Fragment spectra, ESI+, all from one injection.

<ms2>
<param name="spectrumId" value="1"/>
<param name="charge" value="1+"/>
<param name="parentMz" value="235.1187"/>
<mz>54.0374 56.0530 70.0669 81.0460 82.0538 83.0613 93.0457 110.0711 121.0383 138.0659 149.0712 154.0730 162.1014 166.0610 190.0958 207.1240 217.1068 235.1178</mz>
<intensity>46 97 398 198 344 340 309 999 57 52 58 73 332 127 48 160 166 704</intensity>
<ann>"" "" "" "C4H5N2+" "" "C4H7N2+" "C5H5N2+" "C5H8N3+" "" "C6H8N3O+ (loss of C5H7NO)" "C8H9N2O+ (loss of C3H6N2O)" "" "" "C7H8N3O2+ (loss of C4H7N)" "" "C10H15N4O+ (loss of CO)" "" "C11H15N4O2+ precursor"</ann>
</ms2>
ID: [M+H]+ of Cyclo(his-pro) (C11H14N4O2); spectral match. O=C1NC(Cc2cnc[nH]2)C(=O)N2CCCC12 Regioisomers cannot be ruled out by MS2. Observed at 1.4 min.

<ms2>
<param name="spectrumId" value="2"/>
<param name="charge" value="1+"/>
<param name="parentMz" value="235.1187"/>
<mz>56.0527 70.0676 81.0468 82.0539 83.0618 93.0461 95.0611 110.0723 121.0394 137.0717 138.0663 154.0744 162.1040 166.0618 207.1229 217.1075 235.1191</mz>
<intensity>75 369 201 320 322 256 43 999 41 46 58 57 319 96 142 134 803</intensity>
<ann>"" "" "" "" "" "C5H5N2+" "C5H7N2+" "C5H8N3+" "C6H5N2O+" "C7H9N2O+ (loss of C4H6N2O)" "C6H8N3O+ (loss of C5H7NO)" "" "" "C7H8N3O2+ (loss of C4H7N)" "" "C11H13N4O+ (loss of H2O)" "C11H15N4O2+ precursor"</ann>
</ms2>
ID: Neutral formula C11H14N4O2 ([M+H]+); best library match Cyclo(his-pro), SMILES O=C1NC(Cc2cnc[nH]2)C(=O)N2CCCC12. Class: Organic acids and derivatives / Carboxylic acids and derivatives. Observed at 1.4 min.

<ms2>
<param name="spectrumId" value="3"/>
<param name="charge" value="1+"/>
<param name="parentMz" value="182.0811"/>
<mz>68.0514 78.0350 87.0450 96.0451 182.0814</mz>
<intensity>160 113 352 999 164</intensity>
<ann>"" "C5H4N+" "C4H7O2+ (loss of C5H5NO)" "C5H6NO+ (loss of C4H6O2)" "C9H12NO3+ precursor"</ann>
</ms2>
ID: Tentative composition C9H12NO3+. Observed at 1.4 min.

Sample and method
Source given for the study: vinegar
MS platform: Agilent 5977B,  TripleTOF5600
Material: commercial vinegar
Dataset: Comprehensive Metabolomic Comparison of Five Cereal Vinegars Using Non-Targeted and Chemical Isotope Labeling LC-MS Analysis
